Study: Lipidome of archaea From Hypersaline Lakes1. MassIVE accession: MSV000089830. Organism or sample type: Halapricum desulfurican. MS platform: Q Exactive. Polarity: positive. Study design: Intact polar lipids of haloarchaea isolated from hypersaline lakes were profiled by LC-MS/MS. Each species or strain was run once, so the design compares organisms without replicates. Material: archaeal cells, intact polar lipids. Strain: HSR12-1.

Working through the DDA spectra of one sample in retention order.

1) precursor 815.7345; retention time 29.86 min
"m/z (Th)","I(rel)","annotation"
"57.0344","50","C3H5O+"
"57.0708","744","C4H9+"
"71.0864","1000","C5H11+"
"75.0449","79","C3H7O2+"
"83.0861","54","C6H11+"
"85.1019","813","C6H13+"
"93.0553","300","C3H9O3+"
"97.1017","74","C7H13+"
"99.1174","225","C7H15+"
"111.1173","78","C8H15+"
"113.1330","140","C8H17+"
"125.1327","49","C9H17+"
"127.1485","126","C9H19+"
"141.1642","107","C10H21+"
"155.1796","84","C11H23+"
"169.1950","73","C12H25+"
"183.2114","72","C13H27+"
"197.2265","54","C14H29+"
"211.2423","44","C15H31+"
"225.2581","29",""
"373.3679","443",""
"653.6811","158",""
Result: The ion is C49H99O8+. Another ion of the same compound would help confirm this.

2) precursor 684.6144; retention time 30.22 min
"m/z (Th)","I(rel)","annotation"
"57.0708","117","C4H9+"
"71.0863","86","C5H11+"
"81.0704","57","C6H9+"
"83.0860","52","C6H11+"
"85.1019","84","C6H13+"
"95.0862","114","C7H11+"
"109.1017","98","C8H13+"
"123.1180","35",""
"155.1431","57","C10H19O+"
"183.1743","188","C12H23O+"
"183.9807","39",""
"184.9794","36",""
"184.9977","49",""
"185.0259","36",""
"378.7040","39",""
"411.3469","272",""
"439.3792","604","C27H51O4+"
"467.4104","1000","C29H55O4+"
"495.4416","308",""
"579.1101","41",""
"650.4218","49",""
"684.6118","54","C41H82NO6+ (precursor)"
Result: [M+NH4]+ of TG 38:0, C41H78O6 (rule-based lipid annotation).

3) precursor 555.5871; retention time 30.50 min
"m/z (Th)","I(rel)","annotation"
"57.0707","172","C4H9+"
"69.0707","67","C5H9+"
"71.0864","176","C5H11+"
"81.0706","160","C6H9+"
"83.0862","136","C6H11+"
"85.1019","153","C6H13+"
"95.0861","195","C7H11+"
"97.1018","206","C7H13+"
"107.0860","70","C8H11+"
"109.1016","193","C8H13+"
"111.1173","116","C8H15+"
"121.1015","80","C9H13+"
"123.1171","87","C9H15+"
"125.1326","65","C9H17+"
"135.1173","110","C10H15+"
"149.1328","149","C11H17+"
"163.1486","105","C12H19+"
"184.9727","96",""
"184.9881","59",""
"303.3066","66","C22H39+"
"359.3680","67","C26H47+"
"555.5867","1000","C40H75+ (precursor)"
Result: The ion is C40H75+.

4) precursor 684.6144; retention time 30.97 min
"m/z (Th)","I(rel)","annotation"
"57.0708","44","C4H9+"
"67.0549","31",""
"71.0864","134","C5H11+"
"85.1020","59","C6H13+"
"85.9916","24",""
"95.0861","62","C7H11+"
"97.1017","35",""
"99.0809","127","C6H11O+"
"184.9417","50",""
"184.9591","33",""
"188.1888","27",""
"196.9193","35",""
"211.8726","27",""
"217.9631","25",""
"239.2372","69","C16H31O+"
"383.3169","105","C23H43O4+"
"411.3472","1000",""
"423.0672","30",""
"437.8360","30",""
"439.3788","62",""
"551.5034","523",""
Result: Lipid: TG 38:0 (C41H78O6, [M+NH4]+). Only the total of carbons and double bonds is known.

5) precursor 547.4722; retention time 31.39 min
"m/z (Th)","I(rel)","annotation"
"70.9159","52",""
"100.9904","58",""
"107.0497","733","C7H7O+"
"149.0600","1000","C9H9O2+"
"163.1118","144","C11H15O+"
"167.0711","283","C9H11O3+"
"181.9502","56",""
"184.8424","80",""
"184.8623","82",""
"219.7629","59",""
"242.8548","62",""
"419.3527","486","C27H47O3+"
"475.4146","237",""
"502.9199","75",""
Result: The ion is C35H63O4+.

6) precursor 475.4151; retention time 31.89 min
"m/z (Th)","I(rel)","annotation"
"57.0708","86","C4H9+"
"71.0863","59","C5H11+"
"107.0496","1000","C7H7O+"
"121.0650","33",""
"149.0599","809","C9H9O2+"
"163.1121","147","C11H15O+"
"167.0703","185","C9H11O3+"
"205.1227","42","C13H17O2+"
"419.3534","56","C27H47O3+ (loss of C4H8)"
Result: The ion is C31H55O3+.

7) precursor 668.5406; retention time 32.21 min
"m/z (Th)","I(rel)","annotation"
"55.0551","122","C4H7+"
"57.0709","187","C4H9+"
"69.0708","267","C5H9+"
"81.0706","585","C6H9+"
"83.0863","560","C6H11+"
"95.0861","603","C7H11+"
"97.1017","240","C7H13+"
"107.0860","179","C8H11+"
"109.1016","558","C8H13+"
"111.1174","142","C8H15+"
"121.1016","280","C9H13+"
"123.1172","336","C9H15+"
"135.1170","277","C10H15+"
"149.1327","415","C11H17+"
"161.1323","126","C12H17+"
"163.1484","203","C12H19+"
"177.1639","128","C13H21+"
"187.0756","1000","C12H11O2+"
"213.0912","157","C14H13O2+"
"227.1065","223",""
"253.1226","291","C17H17O2+"
"651.5150","188","C46H67O2+ (loss of NH3)"
Result: Likely formula C46H66O2 ([M+NH4]+, ion C46H70NO2+). Class: Prenol lipids.
Ranked candidates for C46H66O2 [M+NH4]+: Menaquinone MK-7(VII-H2), CC(=CCCC(C)=CCCC(C)=CCC1=C(C)C(=O)c2ccccc2C1=O)CCC=C(C)CCC=C(C)CCC=C(C)CCCC(C)C: 0.16; not listed: 0.84

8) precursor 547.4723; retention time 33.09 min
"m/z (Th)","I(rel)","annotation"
"57.0708","107","C4H9+"
"58.9862","56",""
"71.0862","79","C5H11+"
"99.9445","68",""
"107.0497","735","C7H7O+"
"149.0599","1000","C9H9O2+"
"163.1112","77",""
"167.0704","496","C9H11O3+"
"184.9636","156",""
"184.9788","72",""
"187.8073","76",""
"419.3513","560",""
"475.4164","145","C31H55O3+ (loss of C4H8O)"
Result: The ion is C35H63O4+.

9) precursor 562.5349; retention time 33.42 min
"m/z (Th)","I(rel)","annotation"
"69.0707","284","C5H9+"
"81.0706","1000","C6H9+"
"83.0862","104","C6H11+"
"93.0705","116","C7H9+"
"95.0861","478","C7H11+"
"107.0860","207","C8H11+"
"109.1016","411","C8H13+"
"119.0859","90","C9H11+"
"121.1016","328","C9H13+"
"123.1171","221","C9H15+"
"135.1171","198","C10H15+"
"137.1327","219","C10H17+"
"147.1171","118","C11H15+"
"149.1326","289","C11H17+"
"159.1172","102","C12H15+"
"161.1327","102","C12H17+"
"163.1484","142","C12H19+"
"175.1484","89","C13H19+"
"177.1640","106","C13H21+"
"189.1644","86","C14H21+"
"203.1795","108","C15H23+"
"545.5095","105","C40H65+ (loss of NH3)"
Result: The ion is C40H68N+.

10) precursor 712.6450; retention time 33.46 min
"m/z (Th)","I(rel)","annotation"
"57.0708","102","C4H9+"
"71.0864","98","C5H11+"
"81.0706","49","C6H9+"
"83.0863","44","C6H11+"
"85.1018","81","C6H13+"
"95.0860","126","C7H11+"
"97.1019","32",""
"109.1016","73","C8H13+"
"123.1172","28",""
"155.1433","41","C10H19O+"
"183.1741","155",""
"211.2061","40","C14H27O+"
"239.2376","40",""
"411.3457","31",""
"439.3784","792",""
"467.4093","369",""
"495.4410","1000",""
"511.1643","21",""
"523.4728","245",""
"712.6456","52","C43H86NO6+ (precursor)"
Result: Lipid: TG 40:0 (C43H82O6, [M+NH4]+).

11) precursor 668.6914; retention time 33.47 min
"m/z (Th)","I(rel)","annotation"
"57.0708","762","C4H9+"
"69.0707","60","C5H9+"
"71.0864","1000","C5H11+"
"75.0447","81","C3H7O2+"
"83.0862","124","C6H11+"
"85.1019","681","C6H13+"
"93.0553","424","C3H9O3+"
"97.1017","182","C7H13+"
"99.1171","231","C7H15+"
"111.1172","160","C8H15+"
"113.1328","185","C8H17+"
"125.1328","112","C9H17+"
"127.1486","151","C9H19+"
"141.1640","86","C10H21+"
"169.1957","64","C12H25+"
"183.2105","70",""
"187.1621","137",""
"187.1809","99",""
"343.2422","98",""
"343.2952","57",""
"373.3680","557",""
"476.2207","52",""
Result: Likely formula C43H86O3 ([M+NH4]+, ion C43H90NO3+).

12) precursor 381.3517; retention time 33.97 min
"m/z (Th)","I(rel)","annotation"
"69.0706","90","C5H9+"
"81.0706","213","C6H9+"
"95.0860","131","C7H11+"
"107.0861","75","C8H11+"
"109.1017","201","C8H13+"
"121.1017","89","C9H13+"
"123.1172","95","C9H15+"
"135.1168","72","C10H15+"
"137.1330","71","C10H17+"
"147.1170","62","C11H15+"
"149.1326","82","C11H17+"
"159.1176","57","C12H15+"
"161.1332","62","C12H17+"
"163.1490","117","C12H19+"
"189.1640","66","C14H21+"
"203.1796","77","C15H23+"
"231.2107","55",""
"241.1956","100","C18H25+"
"257.2263","90",""
"271.2423","191","C20H31+"
"325.2884","97",""
"381.3517","1000","C28H45+ (precursor)"
Result: The ion is C28H45+.

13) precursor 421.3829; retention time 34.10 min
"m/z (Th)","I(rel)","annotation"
"69.0707","56","C5H9+"
"81.0708","176","C6H9+"
"95.0862","114","C7H11+"
"109.1018","139","C8H13+"
"121.1016","75","C9H13+"
"123.1171","58","C9H15+"
"147.1171","58","C11H15+"
"149.1327","110","C11H17+"
"159.1170","238","C12H15+"
"161.1334","58","C12H17+"
"163.1484","62","C12H19+"
"173.1329","52","C13H17+"
"175.1479","54",""
"185.1003","56",""
"201.1644","77","C15H21+"
"203.1801","85","C15H23+"
"213.1640","54","C16H21+"
"215.1791","55",""
"243.2117","58","C18H27+"
"283.2429","79","C21H31+"
"297.2590","53","C22H33+"
"421.3830","1000","C31H49+ (precursor)"
Result: The ion is C31H49+.

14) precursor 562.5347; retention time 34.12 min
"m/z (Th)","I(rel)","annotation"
"69.0708","244","C5H9+"
"81.0706","1000","C6H9+"
"83.0861","83","C6H11+"
"93.0705","93","C7H9+"
"95.0861","497","C7H11+"
"105.0703","67","C8H9+"
"107.0861","165","C8H11+"
"109.1016","436","C8H13+"
"121.1015","290","C9H13+"
"123.1174","284","C9H15+"
"135.1172","243","C10H15+"
"137.1327","222","C10H17+"
"147.1170","113","C11H15+"
"149.1327","309","C11H17+"
"159.1170","122","C12H15+"
"161.1329","120","C12H17+"
"163.1483","163","C12H19+"
"175.1484","79","C13H19+"
"177.1641","88","C13H21+"
"203.1799","136","C15H23+"
"545.5073","167",""
"562.5352","82","C40H68N+ (precursor)"
Result: The ion is C40H68N+.

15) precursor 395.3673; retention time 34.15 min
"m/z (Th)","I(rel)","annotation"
"69.0707","209","C5H9+"
"81.0706","1000","C6H9+"
"83.0864","62","C6H11+"
"93.0705","96","C7H9+"
"95.0861","367","C7H11+"
"107.0860","134","C8H11+"
"109.1016","211","C8H13+"
"119.0859","69","C9H11+"
"121.1016","264","C9H13+"
"123.1171","171","C9H15+"
"135.1170","155","C10H15+"
"137.1326","222","C10H17+"
"147.1167","75","C11H15+"
"149.1326","152","C11H17+"
"161.1326","66","C12H17+"
"163.1485","104","C12H19+"
"175.1483","85","C13H19+"
"177.1638","208","C13H21+"
"189.1641","60","C14H21+"
"203.1800","81","C15H23+"
"271.2427","64","C20H31+"
"395.3674","651","C29H47+ (precursor)"
Result: The ion is C29H47+.

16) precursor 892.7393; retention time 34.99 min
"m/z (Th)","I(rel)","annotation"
"67.0552","104","C5H7+"
"79.0548","63","C6H7+"
"81.0705","177","C6H9+"
"83.0862","48","C6H11+"
"93.0706","130","C7H9+"
"95.0860","151","C7H11+"
"107.0859","88","C8H11+"
"109.1015","94","C8H13+"
"119.0859","49","C9H11+"
"121.1016","114","C9H13+"
"123.1168","59","C9H15+"
"133.1015","71","C10H13+"
"135.1171","101","C10H15+"
"147.1171","53","C11H15+"
"149.1328","59","C11H17+"
"161.1329","64","C12H17+"
"261.2220","179","C18H29O+"
"337.2741","58",""
"595.4733","499","C39H63O4+"
"597.4887","1000",""
"875.7133","141",""
"892.7375","154","C57H98NO6+ (precursor)"
Result: triacylglycerol; TG 54:8; C57H94O6; [M+NH4]+.

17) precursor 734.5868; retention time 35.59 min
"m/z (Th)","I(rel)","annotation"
"69.0707","236","C5H9+"
"81.0706","1000","C6H9+"
"83.0863","147","C6H11+"
"95.0862","738","C7H11+"
"107.0860","299","C8H11+"
"109.1017","627","C8H13+"
"121.1015","397","C9H13+"
"123.1171","354","C9H15+"
"135.1170","371","C10H15+"
"137.1327","219","C10H17+"
"147.1170","177","C11H15+"
"149.1328","451","C11H17+"
"161.1328","155","C12H17+"
"163.1483","258","C12H19+"
"175.1482","131","C13H19+"
"177.1639","208","C13H21+"
"187.0757","811","C12H11O2+"
"189.1642","146","C14H21+"
"203.1799","169","C15H23+"
"217.1951","131",""
"227.1066","183",""
"253.1227","287","C17H17O2+"
Result: Likely formula C51H72O2 ([M+NH4]+, ion C51H76NO2+). Class: Prenol lipids.
Ranked candidates for C51H72O2 [M+NH4]+: MK-8, CC(C)=CCCC(C)=CCCC(C)=CCCC(C)=CCCC(C)=CCCC(C)=CCCC(C)=CCCC(C)=CCC1=C(C)C(=O)c2ccccc2C1=O: 0.29; CC(C)=CCCC(C)=CCCC(C)=CCCC(C)=CCCC(C)=CCCC(C)=CCCC(C)=CCCC(C)=CCC1=CC(=O)c2c(C)cccc2C1=O: 0.07; CCC(C)=CCCC(C)=CCCC(C)=CCCC(C)=CCCC(C)=CCCC(C)=CCCC(C)=CCCC(C)=CCC1=CC(=O)c2ccccc2C1=O: 0.05; not listed: 0.59

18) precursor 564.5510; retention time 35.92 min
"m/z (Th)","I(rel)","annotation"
"57.0710","187","C4H9+"
"69.0708","317","C5H9+"
"81.0707","1000","C6H9+"
"83.0863","513","C6H11+"
"93.0707","166","C7H9+"
"95.0862","646","C7H11+"
"97.1018","163","C7H13+"
"107.0861","202","C8H11+"
"109.1016","420","C8H13+"
"121.1015","345","C9H13+"
"123.1174","272","C9H15+"
"135.1171","174","C10H15+"
"137.1329","255","C10H17+"
"147.1171","140","C11H15+"
"149.1329","353","C11H17+"
"159.1170","133","C12H15+"
"161.1331","153","C12H17+"
"163.1481","201","C12H19+"
"177.1645","155","C13H21+"
"189.1641","137","C14H21+"
"547.5263","267","C40H67+ (loss of NH3)"
"564.5524","163","C40H70N+ (precursor)"
Result: Best ion formula, uncertain: C40H70N+.

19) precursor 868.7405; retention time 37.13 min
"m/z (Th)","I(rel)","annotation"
"67.0551","53","C5H7+"
"71.0864","47","C5H11+"
"79.0550","46","C6H7+"
"81.0704","146","C6H9+"
"83.0862","51","C6H11+"
"91.0547","43","C7H7+"
"93.0705","88","C7H9+"
"95.0862","148","C7H11+"
"107.0860","85","C8H11+"
"109.1017","98","C8H13+"
"121.1013","93","C9H13+"
"133.1015","44","C10H13+"
"135.1171","78","C10H15+"
"147.1168","47","C11H15+"
"149.1329","72","C11H17+"
"185.1305","102",""
"261.2218","213","C18H29O+"
"317.2469","56",""
"573.4888","1000","C37H65O4+"
"595.4727","538",""
"851.7022","96",""
"868.7335","111","C55H98NO6+ (precursor)"
Result: Level 3: TG 52:6 | C55H94O6 | [M+NH4]+. Sum composition; the individual chains are not resolved.

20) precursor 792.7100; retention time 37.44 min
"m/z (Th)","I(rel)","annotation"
"57.0708","44","C4H9+"
"74.0608","124",""
"74.0973","1000",""
"95.0861","23",""
"109.1015","25",""
"183.1744","20",""
"495.4402","128",""
"519.4430","97","C33H59O4+"
"521.4608","61",""
"547.4724","41",""
"549.4852","32",""
"575.5032","82",""
Result: The ion is C49H94NO6+.

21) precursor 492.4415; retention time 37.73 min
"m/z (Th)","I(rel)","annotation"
"57.0707","49","C4H9+"
"69.0319","31",""
"71.0862","49","C5H11+"
"85.1016","66","C6H13+"
"106.9220","29",""
"107.0496","844","C7H7O+"
"131.9025","35",""
"149.0598","1000","C9H9O2+"
"155.1358","32",""
"163.1120","104","C11H15O+"
"167.0706","401","C9H11O3+"
"175.1774","33",""
"184.7774","89",""
"184.7941","66",""
"205.1228","47","C13H17O2+"
"233.2357","34",""
"249.1953","38",""
"288.8159","47",""
"298.6906","33",""
"416.4348","35",""
"419.3512","367",""
"475.4147","60",""
Result: Likely formula C31H54O3 ([M+NH4]+, ion C31H58NO3+).
Ranked candidates for C31H54O3 [M+NH4]+: octadecyl 3-(3-tert-butyl-4-hydroxyphenyl)propanoate, CCCCCCCCCCCCCCCCCCOC(=O)CCc1ccc(O)c(C(C)(C)C)c1: 0.62; tetradecyl 3-(3,5-ditert-butyl-4-hydroxyphenyl)propanoate, CCCCCCCCCCCCCCOC(=O)CCc1cc(C(C)(C)C)c(O)c(C(C)(C)C)c1: 0.04; not listed: 0.34

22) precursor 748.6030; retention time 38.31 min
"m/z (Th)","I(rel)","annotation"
"69.0707","283","C5H9+"
"81.0706","1000","C6H9+"
"93.0705","212","C7H9+"
"95.0861","677","C7H11+"
"107.0861","289","C8H11+"
"109.1016","551","C8H13+"
"121.1015","376","C9H13+"
"123.1171","375","C9H15+"
"135.1170","324","C10H15+"
"137.1327","248","C10H17+"
"147.1170","147","C11H15+"
"149.1327","436","C11H17+"
"161.1326","152","C12H17+"
"163.1482","256","C12H19+"
"175.1484","148","C13H19+"
"177.1640","182","C13H21+"
"189.1642","145","C14H21+"
"201.0913","654","C13H13O2+"
"227.1064","134",""
"241.1227","158","C16H17O2+"
"267.1380","383",""
"731.5764","147",""
Result: Likely formula C52H74O2 ([M+NH4]+, ion C52H78NO2+). Class: Prenol lipids.

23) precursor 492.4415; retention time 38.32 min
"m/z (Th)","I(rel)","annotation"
"57.0707","96","C4H9+"
"71.0865","35",""
"107.0496","988","C7H7O+"
"149.0599","1000","C9H9O2+"
"155.1684","34",""
"163.1118","144","C11H15O+"
"167.0703","403","C9H11O3+"
"205.1232","54","C13H17O2+"
"251.9587","32",""
"255.1096","36",""
"345.1314","41",""
"350.1057","36",""
"416.0280","41",""
"419.3518","293",""
"446.8211","39",""
"475.4128","48",""
Result: Likely formula C31H54O3 ([M+NH4]+, ion C31H58NO3+).
Ranked candidates for C31H54O3 [M+NH4]+: octadecyl 3-(3-tert-butyl-4-hydroxyphenyl)propanoate, CCCCCCCCCCCCCCCCCCOC(=O)CCc1ccc(O)c(C(C)(C)C)c1: 0.62; tetradecyl 3-(3,5-ditert-butyl-4-hydroxyphenyl)propanoate, CCCCCCCCCCCCCCOC(=O)CCc1cc(C(C)(C)C)c(O)c(C(C)(C)C)c1: 0.04; not listed: 0.34

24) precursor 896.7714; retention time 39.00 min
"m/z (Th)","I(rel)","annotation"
"67.0551","67","C5H7+"
"69.0708","26",""
"81.0706","101","C6H9+"
"83.0863","32",""
"93.0704","28",""
"95.0861","98","C7H11+"
"107.0861","21",""
"109.1017","52","C8H13+"
"121.1014","32",""
"123.1170","44","C9H15+"
"135.1171","26",""
"137.1329","25",""
"149.1329","22",""
"161.1330","23",""
"175.1486","20",""
"245.2266","35",""
"263.2370","75",""
"337.2736","40",""
"599.5042","1000",""
"600.5062","23",""
"879.7436","111",""
"896.7712","65","C57H102NO6+ (precursor)"
Result: [M+NH4]+ of TG 54:6, C57H98O6 (rule-based lipid annotation).

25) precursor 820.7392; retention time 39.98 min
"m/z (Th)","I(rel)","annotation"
"70.0660","72",""
"71.0863","73","C5H11+"
"88.0763","1000",""
"88.1127","112",""
"95.0863","66","C7H11+"
"100.1127","145",""
"160.0461","49",""
"161.9503","42",""
"184.8980","119",""
"228.2496","50",""
"446.9117","52",""
"497.4655","43",""
"521.4557","325",""
"533.5319","47","C36H69O2+"
"547.4729","100",""
"549.4893","262","C35H65O4+"
"603.5339","114",""
Result: The ion is C51H98NO6+.
